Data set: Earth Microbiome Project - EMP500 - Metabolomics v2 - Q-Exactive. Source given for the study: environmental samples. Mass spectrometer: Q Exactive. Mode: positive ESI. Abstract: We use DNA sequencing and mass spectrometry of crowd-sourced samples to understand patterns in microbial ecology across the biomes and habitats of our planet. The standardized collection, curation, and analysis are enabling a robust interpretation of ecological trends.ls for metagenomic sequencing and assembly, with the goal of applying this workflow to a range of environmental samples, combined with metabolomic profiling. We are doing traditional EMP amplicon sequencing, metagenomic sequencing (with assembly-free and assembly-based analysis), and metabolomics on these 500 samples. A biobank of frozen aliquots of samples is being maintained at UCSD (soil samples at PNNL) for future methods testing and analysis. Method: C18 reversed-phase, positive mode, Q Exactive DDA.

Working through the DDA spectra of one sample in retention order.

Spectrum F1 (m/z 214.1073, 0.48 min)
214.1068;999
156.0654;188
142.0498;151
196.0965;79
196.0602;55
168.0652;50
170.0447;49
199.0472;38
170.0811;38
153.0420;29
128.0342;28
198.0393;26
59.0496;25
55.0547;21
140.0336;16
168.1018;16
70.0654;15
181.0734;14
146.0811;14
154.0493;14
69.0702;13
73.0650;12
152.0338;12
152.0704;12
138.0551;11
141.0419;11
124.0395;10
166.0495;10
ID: Likely formula C10H15NO4 ([M+H]+, ion C10H16NO4+).
Peak formulas, by exact mass: 55.0547: C4H7+ (loss of C6H9NO4); 59.0496: C3H7O+ (loss of C7H9NO3); 69.0702: C5H9+ (loss of C5H7NO4); 70.0654: C4H8N+ (loss of C6H8O4); 73.0650: C4H9O+ (loss of C6H7NO3); 124.0395: C6H6NO2+ (loss of C4H10O2); 128.0342: C5H6NO3+ (loss of C5H10O); 138.0551: C7H8NO2+ (loss of C3H8O2); 140.0336: C6H6NO3+ (loss of C4H10O); 142.0498: C6H8NO3+ (loss of C4H8O); 146.0811: C6H12NO3+ (loss of C4H4O); 152.0338: C7H6NO3+ (loss of C3H10O); 152.0704: C8H10NO2+ (loss of C2H6O2); 153.0420: C7H7NO3+•; 154.0493: C7H8NO3+ (loss of C3H8O); 156.0654: C7H10NO3+ (loss of C3H6O); 166.0495: C8H8NO3+ (loss of C2H8O); 168.0652: C8H10NO3+ (loss of C2H6O); 168.1018: C9H14NO2+ (loss of CH2O2); 170.0447: C7H8NO4+ (loss of C3H8); 170.0811: C8H12NO3+ (loss of C2H4O); 196.0965: C10H14NO3+ (loss of H2O); 214.1068: precursor

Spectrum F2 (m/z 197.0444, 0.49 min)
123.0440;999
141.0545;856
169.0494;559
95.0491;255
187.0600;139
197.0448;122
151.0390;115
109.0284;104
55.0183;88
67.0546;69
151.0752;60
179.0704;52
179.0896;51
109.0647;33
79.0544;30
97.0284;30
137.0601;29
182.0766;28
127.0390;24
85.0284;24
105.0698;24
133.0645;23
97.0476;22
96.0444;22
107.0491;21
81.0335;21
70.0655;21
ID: Ion formula C9H9O5+; adduct and structure open.
Peak formulas, by exact mass: 55.0183: C3H3O+ (loss of C6H6O4); 67.0546: C5H7+ (loss of C4H2O5); 95.0491: C6H7O+ (loss of C3H2O4); 109.0284: C6H5O2+ (loss of C3H4O3); 123.0440: C7H7O2+ (loss of C2H2O3); 141.0545: C7H9O3+ (loss of C2O2); 151.0390: C8H7O3+ (loss of CH2O2); 169.0494: C8H9O4+ (loss of CO); 197.0448: precursor

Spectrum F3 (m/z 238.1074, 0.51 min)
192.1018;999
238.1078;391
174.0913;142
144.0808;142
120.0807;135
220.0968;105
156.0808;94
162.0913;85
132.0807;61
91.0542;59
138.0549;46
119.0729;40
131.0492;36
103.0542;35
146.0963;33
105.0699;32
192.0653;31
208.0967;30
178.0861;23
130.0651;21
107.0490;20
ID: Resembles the [M+H]+ spectrum of a known compound (O=C(O)C(Cc1ccccc1)NCC(O)CO, m/z 240.1230); the precursor differs by -H2. So [M+H]+ of C12H15NO4. Suggests two fewer hydrogens (one more ring or double bond). The scaffold is a hypothesis.
Peak formulas, by exact mass: 91.0542: C7H7+ (loss of C5H9NO4); 103.0542: C8H7+ (loss of C4H9NO4); 105.0699: C8H9+ (loss of C4H7NO4); 120.0807: C8H10N+ (loss of C4H6O4); 130.0651: C9H8N+ (loss of C3H8O4); 131.0492: C9H7O+ (loss of C3H9NO3); 132.0807: C9H10N+ (loss of C3H6O4); 144.0808: C10H10N+ (loss of C2H6O4); 146.0963: C10H12N+ (loss of C2H4O4); 156.0808: C11H10N+ (loss of CH6O4); 174.0913: C11H12NO+ (loss of CH2O2 + H2O); 178.0861: C10H12NO2+ (loss of C2H4O2); 192.0653: C10H10NO3+ (loss of C2H6O); 192.1018: C11H14NO2+ (loss of CH2O2); 220.0968: C12H14NO3+ (loss of H2O); 238.1078: precursor

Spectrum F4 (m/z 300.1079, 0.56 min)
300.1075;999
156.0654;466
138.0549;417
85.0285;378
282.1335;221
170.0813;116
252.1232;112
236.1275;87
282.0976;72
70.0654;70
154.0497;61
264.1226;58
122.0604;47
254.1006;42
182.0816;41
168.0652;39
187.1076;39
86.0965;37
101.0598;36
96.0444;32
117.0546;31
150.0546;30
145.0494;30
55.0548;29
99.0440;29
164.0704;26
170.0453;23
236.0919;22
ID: Ion formula C13H18NO7+; adduct and structure open.
Peak formulas, by exact mass: 55.0548: C4H7+; 70.0654: C4H8N+; 85.0285: C4H5O2+; 86.0965: C5H12N+; 96.0444: C5H6NO+; 99.0440: C5H7O2+; 101.0598: C5H9O2+ (loss of C8H9NO5); 117.0546: C5H9O3+ (loss of C8H9NO4); 122.0604: C7H8NO+ (loss of C6H10O6); 138.0549: C7H8NO2+ (loss of C6H10O5); 145.0494: C6H9O4+ (loss of C7H9NO3); 150.0546: C8H8NO2+ (loss of C5H10O5); 154.0497: C7H8NO3+ (loss of C6H10O4); 156.0654: C7H10NO3+ (loss of C6H8O4); 164.0704: C9H10NO2+ (loss of C4H8O5); 168.0652: C8H10NO3+ (loss of C5H8O4); 170.0453: C7H8NO4+ (loss of C6H10O3); 170.0813: C8H12NO3+ (loss of C5H6O4); 182.0816: C9H12NO3+ (loss of C4H6O4); 236.0919: C12H14NO4+ (loss of CH2O2 + H2O); 282.0976: C13H16NO6+ (loss of H2O); 300.1075: precursor

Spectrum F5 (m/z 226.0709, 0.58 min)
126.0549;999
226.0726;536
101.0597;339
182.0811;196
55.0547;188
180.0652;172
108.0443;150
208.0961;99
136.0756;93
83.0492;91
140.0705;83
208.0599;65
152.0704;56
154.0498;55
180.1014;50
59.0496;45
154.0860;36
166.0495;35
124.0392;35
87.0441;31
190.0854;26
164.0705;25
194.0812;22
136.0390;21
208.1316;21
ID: Likely formula C10H11NO5 ([M+H]+, ion C10H12NO5+).
Peak formulas, by exact mass: 55.0547: C4H7+ (loss of C6H5NO5); 59.0496: C3H7O+ (loss of C7H5NO4); 83.0492: C5H7O+ (loss of C5H5NO4); 101.0597: C5H9O2+ (loss of C5H3NO3); 108.0443: C6H6NO+ (loss of C4H6O4); 126.0549: C6H8NO2+ (loss of C4H4O3); 136.0756: C8H10NO+ (loss of C2H2O4); 140.0705: C7H10NO2+ (loss of C3H2O3); 152.0704: C8H10NO2+ (loss of C2H2O3); 154.0498: C7H8NO3+ (loss of C3H4O2); 180.0652: C9H10NO3+ (loss of CH2O2); 182.0811: C9H12NO3+ (loss of CO2); 208.0599: C10H10NO4+ (loss of H2O); 226.0726: precursor

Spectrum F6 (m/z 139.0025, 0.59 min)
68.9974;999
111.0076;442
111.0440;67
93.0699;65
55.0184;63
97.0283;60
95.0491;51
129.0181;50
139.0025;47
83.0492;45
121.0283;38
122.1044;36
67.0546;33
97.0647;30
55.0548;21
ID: Ion formula C6H3O4+; adduct and structure open.
Candidates for C6H4O5 [M+H-H2O]+, with the chance of each: 4-hydroxy-6-oxopyran-3-carboxylic acid, O=C(O)c1coc(=O)cc1O (14%); 2-hydroxy-6-oxopyran-4-carboxylic acid, O=C(O)c1cc(O)oc(=O)c1 (9%); 4-hydroxy-6-oxopyran-2-carboxylic acid, O=C(O)c1cc(O)cc(=O)o1 (8%); none of these (69%)
Peak formulas, by exact mass: 55.0184: C3H3O+ (loss of C3O3); 68.9974: C3HO2+ (loss of C3H2O2); 111.0076: C5H3O3+ (loss of CO); 139.0025: precursor

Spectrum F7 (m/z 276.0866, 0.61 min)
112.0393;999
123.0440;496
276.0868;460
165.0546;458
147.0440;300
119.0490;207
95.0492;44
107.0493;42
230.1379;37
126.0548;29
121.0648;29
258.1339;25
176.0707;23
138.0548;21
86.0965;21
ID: Ion formula C14H14NO5+; adduct and structure open.
Peak formulas, by exact mass: 95.0492: C6H7O+ (loss of C8H7NO4); 107.0493: C7H7O+ (loss of C7H7NO4); 112.0393: C5H6NO2+ (loss of C9H8O3); 119.0490: C8H7O+ (loss of C6H7NO4); 123.0440: C7H7O2+ (loss of C7H7NO3); 147.0440: C9H7O2+ (loss of C5H7NO3); 165.0546: C9H9O3+ (loss of C5H5NO2); 276.0868: precursor

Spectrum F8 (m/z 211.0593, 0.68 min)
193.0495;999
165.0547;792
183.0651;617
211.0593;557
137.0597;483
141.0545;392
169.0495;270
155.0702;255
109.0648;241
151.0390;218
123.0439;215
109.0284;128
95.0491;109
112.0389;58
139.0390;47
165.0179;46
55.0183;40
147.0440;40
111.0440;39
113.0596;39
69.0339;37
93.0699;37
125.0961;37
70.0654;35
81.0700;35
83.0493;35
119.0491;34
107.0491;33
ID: Ion formula C10H11O5+; adduct and structure open.
Peak formulas, by exact mass: 55.0183: C3H3O+ (loss of C7H8O4); 95.0491: C6H7O+ (loss of C4H4O4); 109.0284: C6H5O2+ (loss of C4H6O3); 109.0648: C7H9O+ (loss of C3H2O4); 123.0439: C7H7O2+ (loss of C3H4O3); 137.0597: C8H9O2+ (loss of C2H2O3); 139.0390: C7H7O3+ (loss of C3H4O2); 141.0545: C7H9O3+ (loss of C3H2O2); 147.0440: C9H7O2+ (loss of CH2O2 + H2O); 151.0390: C8H7O3+ (loss of C2H4O2); 155.0702: C8H11O3+ (loss of C2O2); 165.0179: C8H5O4+ (loss of C2H6O); 165.0547: C9H9O3+ (loss of CH2O2); 169.0495: C8H9O4+ (loss of C2H2O); 183.0651: C9H11O4+ (loss of CO); 193.0495: C10H9O4+ (loss of H2O); 211.0593: precursor

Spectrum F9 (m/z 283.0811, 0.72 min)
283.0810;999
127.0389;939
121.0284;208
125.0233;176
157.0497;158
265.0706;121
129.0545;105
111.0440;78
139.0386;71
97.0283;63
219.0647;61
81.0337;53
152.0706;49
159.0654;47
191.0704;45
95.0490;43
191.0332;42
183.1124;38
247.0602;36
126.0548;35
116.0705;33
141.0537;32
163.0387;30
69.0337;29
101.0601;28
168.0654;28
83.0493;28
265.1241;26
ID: Likely formula C13H14O7 ([M+H]+, ion C13H15O7+).
Peak formulas, by exact mass: 81.0337: C5H5O+; 95.0490: C6H7O+ (loss of C7H8O6); 97.0283: C5H5O2+ (loss of C8H10O5); 111.0440: C6H7O2+ (loss of C7H8O5); 121.0284: C7H5O2+ (loss of C6H10O5); 125.0233: C6H5O3+ (loss of C7H10O4); 127.0389: C6H7O3+ (loss of C7H8O4); 129.0545: C6H9O3+ (loss of C7H6O4); 139.0386: C7H7O3+ (loss of C6H8O4); 157.0497: C7H9O4+ (loss of C6H6O3); 159.0654: C7H11O4+ (loss of C6H4O3); 191.0332: C10H7O4+ (loss of C3H8O3); 191.0704: C11H11O3+ (loss of C2H4O4); 219.0647: C12H11O4+ (loss of CH2O2 + H2O); 265.0706: C13H13O6+ (loss of H2O); 283.0810: precursor

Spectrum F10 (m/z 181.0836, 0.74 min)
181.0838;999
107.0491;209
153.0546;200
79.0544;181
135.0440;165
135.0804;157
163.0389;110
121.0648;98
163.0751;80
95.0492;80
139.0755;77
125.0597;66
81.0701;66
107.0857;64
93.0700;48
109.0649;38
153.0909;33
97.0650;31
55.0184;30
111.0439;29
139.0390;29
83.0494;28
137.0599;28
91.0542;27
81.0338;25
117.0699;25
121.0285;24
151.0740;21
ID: Ion formula C8H14NaO3+; adduct and structure open. Another ion of the same compound would help confirm this.
Peak formulas, by exact mass: 55.0184: C3H3O+ (loss of C5H11NaO2); 79.0544: C6H7+ (loss of C2H7NaO3); 81.0338: C5H5O+ (loss of C3H9NaO2); 81.0701: C6H9+ (loss of C2H5NaO3); 83.0494: C5H7O+ (loss of C3H7NaO2); 91.0542: C7H7+ (loss of CH7NaO3); 93.0700: C7H9+ (loss of CH5NaO3); 95.0492: C6H7O+ (loss of C2H7NaO2); 97.0650: C6H9O+ (loss of C2H5NaO2); 107.0491: C7H7O+ (loss of CH7NaO2); 107.0857: C8H11+ (loss of H3NaO3); 109.0649: C7H9O+ (loss of CH5NaO2); 111.0439: C6H7O2+ (loss of C2H7NaO); 121.0648: C8H9O+ (loss of H5NaO2); 125.0597: C7H9O2+ (loss of CH5NaO); 139.0755: C8H11O2+ (loss of H3NaO); 181.0838: precursor

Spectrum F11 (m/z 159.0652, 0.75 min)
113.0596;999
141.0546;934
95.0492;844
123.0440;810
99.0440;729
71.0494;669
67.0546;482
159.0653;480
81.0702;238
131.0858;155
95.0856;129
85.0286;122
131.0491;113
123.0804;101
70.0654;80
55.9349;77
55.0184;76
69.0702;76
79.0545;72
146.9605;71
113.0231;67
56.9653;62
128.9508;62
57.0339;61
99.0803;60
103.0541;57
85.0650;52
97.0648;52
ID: Ion formula C7H11O4+; adduct and structure open.
Peak formulas, by exact mass: 55.0184: C3H3O+ (loss of C4H8O3); 57.0339: C3H5O+ (loss of C4H6O3); 67.0546: C5H7+ (loss of C2H4O4); 69.0702: C5H9+ (loss of C2H2O4); 71.0494: C4H7O+ (loss of C3H4O3); 79.0545: C6H7+ (loss of CH4O4); 81.0702: C6H9+ (loss of CH2O4); 85.0286: C4H5O2+ (loss of C3H6O2); 85.0650: C5H9O+ (loss of C2H2O3); 95.0492: C6H7O+ (loss of CH2O2 + H2O); 97.0648: C6H9O+ (loss of CH2O3); 99.0440: C5H7O2+ (loss of C2H4O2); 113.0231: C5H5O3+ (loss of C2H6O); 113.0596: C6H9O2+ (loss of CH2O2); 123.0440: C7H7O2+ (loss of 2 H2O); 141.0546: C7H9O3+ (loss of H2O); 159.0653: precursor

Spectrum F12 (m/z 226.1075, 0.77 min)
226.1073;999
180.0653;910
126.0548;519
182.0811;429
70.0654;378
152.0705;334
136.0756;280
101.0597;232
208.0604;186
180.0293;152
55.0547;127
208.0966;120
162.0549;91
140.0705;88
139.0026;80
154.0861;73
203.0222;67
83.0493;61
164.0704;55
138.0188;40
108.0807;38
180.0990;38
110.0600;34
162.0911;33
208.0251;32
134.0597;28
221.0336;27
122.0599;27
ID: Likely formula C11H15NO4 ([M+H]+, ion C11H16NO4+).
Candidates for C11H15NO4 [M+H]+, with the chance of each: 5-(3-hydroxy-2-methyl-4-oxo-1-pyridinyl)pentanoic acid, Cc1c(O)c(=O)ccn1CCCCC(=O)O (4%); Cc1cc(O)cc(=O)n1CCCCC(=O)O (in silico) (4%); 4-(3,4-dimethyl-2,5-dioxopyrrol-1-yl)pentanoic acid, CC1=C(C)C(=O)N(C(C)CCC(=O)O)C1=O (3%); none of these (89%)
Peak formulas, by exact mass: 55.0547: C4H7+ (loss of C7H9NO4); 70.0654: C4H8N+ (loss of C7H8O4); 83.0493: C5H7O+ (loss of C6H9NO3); 101.0597: C5H9O2+ (loss of C6H7NO2); 108.0807: C7H10N+ (loss of C4H6O4); 126.0548: C6H8NO2+ (loss of C5H8O2); 136.0756: C8H10NO+ (loss of C3H6O3); 138.0188: C6H4NO3+ (loss of C5H12O); 140.0705: C7H10NO2+ (loss of C4H6O2); 152.0705: C8H10NO2+ (loss of C3H6O2); 154.0861: C8H12NO2+ (loss of C3H4O2); 162.0549: C9H8NO2+ (loss of C2H8O2); 164.0704: C9H10NO2+ (loss of C2H6O2); 180.0653: C9H10NO3+ (loss of C2H6O); 182.0811: C9H12NO3+ (loss of C2H4O); 208.0966: C11H14NO3+ (loss of H2O); 226.1073: precursor

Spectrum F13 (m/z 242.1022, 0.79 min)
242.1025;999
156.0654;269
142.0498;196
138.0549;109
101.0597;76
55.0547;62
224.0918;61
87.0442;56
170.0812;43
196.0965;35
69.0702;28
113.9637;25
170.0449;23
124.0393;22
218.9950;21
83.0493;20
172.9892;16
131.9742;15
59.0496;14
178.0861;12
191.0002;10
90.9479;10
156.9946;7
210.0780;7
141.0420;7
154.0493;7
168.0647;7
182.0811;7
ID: Ion formula C11H16NO5+; adduct and structure open.
Peak formulas, by exact mass: 55.0547: C4H7+ (loss of C7H9NO5); 59.0496: C3H7O+ (loss of C8H9NO4); 69.0702: C5H9+ (loss of C6H7NO5); 83.0493: C5H7O+ (loss of C6H9NO4); 87.0442: C4H7O2+ (loss of C7H9NO3); 101.0597: C5H9O2+ (loss of C6H7NO3); 124.0393: C6H6NO2+ (loss of C5H10O3); 138.0549: C7H8NO2+ (loss of C4H8O3); 142.0498: C6H8NO3+ (loss of C5H8O2); 156.0654: C7H10NO3+ (loss of C4H6O2); 170.0449: C7H8NO4+ (loss of C4H8O); 170.0812: C8H12NO3+ (loss of C3H4O2); 178.0861: C10H12NO2+ (loss of CH2O2 + H2O); 196.0965: C10H14NO3+ (loss of CH2O2); 224.0918: C11H14NO4+ (loss of H2O); 242.1025: precursor

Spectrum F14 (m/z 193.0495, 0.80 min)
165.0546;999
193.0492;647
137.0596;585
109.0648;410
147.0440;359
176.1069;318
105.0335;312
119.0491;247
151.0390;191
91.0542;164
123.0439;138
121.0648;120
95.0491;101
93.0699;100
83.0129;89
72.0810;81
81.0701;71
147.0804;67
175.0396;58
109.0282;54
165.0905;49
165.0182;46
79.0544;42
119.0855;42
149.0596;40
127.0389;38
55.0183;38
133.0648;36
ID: Ion formula C10H9O4+; adduct and structure open.
Peak formulas, by exact mass: 79.0544: C6H7+ (loss of C4H2O4); 83.0129: C4H3O2+ (loss of C6H6O2); 91.0542: C7H7+ (loss of C3H2O4); 93.0699: C7H9+ (loss of C3O4); 95.0491: C6H7O+ (loss of C4H2O3); 105.0335: C7H5O+ (loss of C3H4O3); 109.0282: C6H5O2+ (loss of C4H4O2); 109.0648: C7H9O+ (loss of C3O3); 119.0491: C8H7O+ (loss of C2H2O3); 121.0648: C8H9O+ (loss of C2O3); 123.0439: C7H7O2+ (loss of C3H2O2); 137.0596: C8H9O2+ (loss of C2O2); 147.0440: C9H7O2+ (loss of CH2O2); 151.0390: C8H7O3+ (loss of C2H2O); 165.0182: C8H5O4+ (loss of C2H4); 165.0546: C9H9O3+ (loss of CO); 175.0396: C10H7O3+ (loss of H2O); 193.0492: precursor

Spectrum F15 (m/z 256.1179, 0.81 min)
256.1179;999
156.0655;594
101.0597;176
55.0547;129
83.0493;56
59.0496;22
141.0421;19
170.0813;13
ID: Ion formula C12H18NO5+; adduct and structure open.
Peak formulas, by exact mass: 55.0547: C4H7+; 83.0493: C5H7O+ (loss of C7H11NO4); 101.0597: C5H9O2+ (loss of C7H9NO3); 156.0655: C7H10NO3+ (loss of C5H8O2); 256.1179: precursor

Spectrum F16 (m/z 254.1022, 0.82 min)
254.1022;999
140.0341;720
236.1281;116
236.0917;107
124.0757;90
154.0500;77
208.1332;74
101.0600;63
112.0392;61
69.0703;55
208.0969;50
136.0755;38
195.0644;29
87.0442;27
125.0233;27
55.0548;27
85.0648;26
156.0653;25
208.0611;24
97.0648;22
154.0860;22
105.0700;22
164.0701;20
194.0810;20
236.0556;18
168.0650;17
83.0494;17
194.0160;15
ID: Likely formula C12H15NO5 ([M+H]+, ion C12H16NO5+).
Peak formulas, by exact mass: 69.0703: C5H9+ (loss of C7H7NO5); 101.0600: C5H9O2+ (loss of C7H7NO3); 112.0392: C5H6NO2+ (loss of C7H10O3); 124.0757: C7H10NO+ (loss of C5H6O4); 136.0755: C8H10NO+ (loss of C4H6O4); 140.0341: C6H6NO3+ (loss of C6H10O2); 154.0500: C7H8NO3+ (loss of C5H8O2); 208.0969: C11H14NO3+ (loss of CH2O2); 236.0917: C12H14NO4+ (loss of H2O); 254.1022: precursor

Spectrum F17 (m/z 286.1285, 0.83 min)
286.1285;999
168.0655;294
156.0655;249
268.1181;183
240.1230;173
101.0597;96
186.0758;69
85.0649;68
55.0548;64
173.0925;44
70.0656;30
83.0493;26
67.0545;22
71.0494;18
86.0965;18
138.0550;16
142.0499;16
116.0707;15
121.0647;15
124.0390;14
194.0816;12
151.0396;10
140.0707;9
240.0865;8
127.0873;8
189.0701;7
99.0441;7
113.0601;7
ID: Likely formula C13H19NO6 ([M+H]+, ion C13H20NO6+).
Peak formulas, by exact mass: 55.0548: C4H7+; 67.0545: C5H7+; 70.0656: C4H8N+; 71.0494: C4H7O+; 83.0493: C5H7O+; 85.0649: C5H9O+; 86.0965: C5H12N+; 101.0597: C5H9O2+ (loss of C8H11NO4); 116.0707: C5H10NO2+ (loss of C8H10O4); 121.0647: C8H9O+ (loss of C5H11NO5); 124.0390: C6H6NO2+ (loss of C7H14O4); 138.0550: C7H8NO2+ (loss of C6H12O4); 142.0499: C6H8NO3+ (loss of C7H12O3); 156.0655: C7H10NO3+ (loss of C6H10O3); 168.0655: C8H10NO3+ (loss of C5H10O3); 186.0758: C8H12NO4+ (loss of C5H8O2); 194.0816: C10H12NO3+ (loss of C3H8O3); 240.1230: C12H18NO4+ (loss of CH2O2); 268.1181: C13H18NO5+ (loss of H2O); 286.1285: precursor

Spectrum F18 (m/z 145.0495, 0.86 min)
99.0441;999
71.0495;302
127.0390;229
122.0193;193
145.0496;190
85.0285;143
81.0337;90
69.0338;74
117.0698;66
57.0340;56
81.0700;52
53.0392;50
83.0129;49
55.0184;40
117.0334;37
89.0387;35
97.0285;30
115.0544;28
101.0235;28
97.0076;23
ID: Level 3: related to the [M+H-H2O]+ ion of Monomethyl glutaric acid, COC(=O)CCCC(=O)O, with +O (+15.9949 Da). That gives C6H9O4+. Treat the relationship as a lead only.
Peak formulas, by exact mass: 53.0392: C4H5+ (loss of C2H4O4); 55.0184: C3H3O+ (loss of C3H6O3); 57.0340: C3H5O+ (loss of C3H4O3); 69.0338: C4H5O+ (loss of C2H4O3); 71.0495: C4H7O+ (loss of C2H2O3); 81.0337: C5H5O+ (loss of CH2O2 + H2O); 85.0285: C4H5O2+ (loss of C2H4O2); 97.0285: C5H5O2+ (loss of CH4O2); 99.0441: C5H7O2+ (loss of CH2O2); 101.0235: C4H5O3+ (loss of C2H4O); 127.0390: C6H7O3+ (loss of H2O); 145.0496: precursor

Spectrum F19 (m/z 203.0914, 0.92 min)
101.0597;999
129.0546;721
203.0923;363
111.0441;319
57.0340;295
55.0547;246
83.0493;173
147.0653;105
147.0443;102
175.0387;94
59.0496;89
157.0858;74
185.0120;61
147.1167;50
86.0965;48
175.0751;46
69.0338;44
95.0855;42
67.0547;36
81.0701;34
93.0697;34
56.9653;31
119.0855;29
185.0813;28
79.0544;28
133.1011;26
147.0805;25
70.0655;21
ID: Ion formula C9H15O5+; adduct and structure open.
Candidates for C9H16O6 [M+H-H2O]+, with the chance of each: 6-(2,3-dihydroxypropoxy)-6-oxohexanoic acid, O=C(O)CCCCC(=O)OCC(O)CO (9%); O=C(O)CCCCC(=O)OCCC(O)O (in silico) (4%); none of these (87%)
Peak formulas, by exact mass: 55.0547: C4H7+ (loss of C5H8O5); 57.0340: C3H5O+ (loss of C6H10O4); 59.0496: C3H7O+ (loss of C6H8O4); 69.0338: C4H5O+ (loss of C5H10O4); 83.0493: C5H7O+ (loss of C4H8O4); 95.0855: C7H11+ (loss of C2H4O5); 101.0597: C5H9O2+ (loss of C4H6O3); 111.0441: C6H7O2+ (loss of C3H8O3); 129.0546: C6H9O3+ (loss of C3H6O2); 147.0653: C6H11O4+ (loss of C3H4O); 157.0858: C8H13O3+ (loss of CH2O2); 203.0923: precursor

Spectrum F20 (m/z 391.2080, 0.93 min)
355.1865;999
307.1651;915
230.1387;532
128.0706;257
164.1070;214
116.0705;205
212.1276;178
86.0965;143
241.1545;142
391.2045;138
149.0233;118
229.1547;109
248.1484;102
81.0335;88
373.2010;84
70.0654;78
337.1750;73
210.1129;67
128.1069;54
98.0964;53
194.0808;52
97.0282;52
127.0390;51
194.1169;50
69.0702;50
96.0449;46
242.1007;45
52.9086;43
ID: Likely formula C17H30N2O8 ([M+H]+, ion C17H31N2O8+).
Candidates for C17H30N2O8 [M+H]+, with the chance of each: CC(C)CC(NCC(=O)C(O)C(O)C(O)CO)C(=O)N1CCCC1C(=O)O (in silico) (15%); none of these (85%)
Peak formulas, by exact mass: 69.0702: C5H9+; 70.0654: C4H8N+; 81.0335: C5H5O+; 86.0965: C5H12N+; 96.0449: C5H6NO+; 97.0282: C5H5O2+; 98.0964: C6H12N+; 116.0705: C5H10NO2+; 127.0390: C6H7O3+; 128.0706: C6H10NO2+; 128.1069: C7H14NO+; 149.0233: C8H5O3+; 164.1070: C10H14NO+; 194.0808: C10H12NO3+ (loss of C7H19NO5); 194.1169: C11H16NO2+ (loss of C6H15NO6); 210.1129: C11H16NO3+ (loss of C6H15NO5); 212.1276: C11H18NO3+ (loss of C6H13NO5); 229.1547: C11H21N2O3+ (loss of C6H10O5); 230.1387: C11H20NO4+ (loss of C6H11NO4); 241.1545: C12H21N2O3+ (loss of C5H10O5); 248.1484: C11H22NO5+ (loss of C6H9NO3); 307.1651: C16H23N2O4+ (loss of CH8O4); 337.1750: C17H25N2O5+ (loss of 3 H2O); 355.1865: C17H27N2O6+ (loss of 2 H2O); 391.2045: precursor

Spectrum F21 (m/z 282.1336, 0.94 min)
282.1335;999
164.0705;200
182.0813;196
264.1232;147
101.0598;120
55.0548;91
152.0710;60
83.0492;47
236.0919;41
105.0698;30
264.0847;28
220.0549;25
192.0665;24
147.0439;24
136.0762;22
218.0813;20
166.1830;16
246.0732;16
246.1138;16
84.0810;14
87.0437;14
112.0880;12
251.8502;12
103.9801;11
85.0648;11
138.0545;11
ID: Best ion formula, uncertain: C14H20NO5+.
Peak formulas, by exact mass: 55.0548: C4H7+; 83.0492: C5H7O+ (loss of C9H13NO4); 84.0810: C5H10N+ (loss of C9H10O5); 85.0648: C5H9O+ (loss of C9H11NO4); 87.0437: C4H7O2+ (loss of C10H13NO3); 101.0598: C5H9O2+ (loss of C9H11NO3); 105.0698: C8H9+ (loss of C6H11NO5); 136.0762: C8H10NO+ (loss of C6H10O4); 138.0545: C7H8NO2+ (loss of C7H12O3); 147.0439: C9H7O2+ (loss of C5H13NO3); 152.0710: C8H10NO2+ (loss of C6H10O3); 164.0705: C9H10NO2+ (loss of C5H10O3); 182.0813: C9H12NO3+ (loss of C5H8O2); 192.0665: C10H10NO3+ (loss of C4H10O2); 218.0813: C12H12NO3+ (loss of C2H8O2); 236.0919: C12H14NO4+ (loss of C2H6O); 264.1232: C14H18NO4+ (loss of H2O); 282.1335: precursor

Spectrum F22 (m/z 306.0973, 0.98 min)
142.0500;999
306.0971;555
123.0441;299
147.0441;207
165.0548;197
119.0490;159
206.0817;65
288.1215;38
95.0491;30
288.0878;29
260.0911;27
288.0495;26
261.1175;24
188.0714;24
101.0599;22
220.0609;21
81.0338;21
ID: Likely formula C15H15NO6 ([M+H]+, ion C15H16NO6+).
Candidates for C15H15NO6 [M+H]+, with the chance of each: CCOc1c(NC(Cc2ccc(O)cc2)C(=O)O)c(=O)c1=O (24%); O=C(O)C(Cc1ccc(O)cc1)n1cc(O)c(=O)cc1CO (in silico) (7%); O=C(O)C(Cc1ccc(O)cc1)Nc1c(O)cc(O)cc1O (in silico) (3%); none of these (66%)
Peak formulas, by exact mass: 119.0490: C8H7O+ (loss of C7H9NO5); 123.0441: C7H7O2+ (loss of C8H9NO4); 142.0500: C6H8NO3+ (loss of C9H8O3); 147.0441: C9H7O2+ (loss of C6H9NO4); 165.0548: C9H9O3+ (loss of C6H7NO3); 206.0817: C11H12NO3+ (loss of C4H4O3); 306.0971: precursor
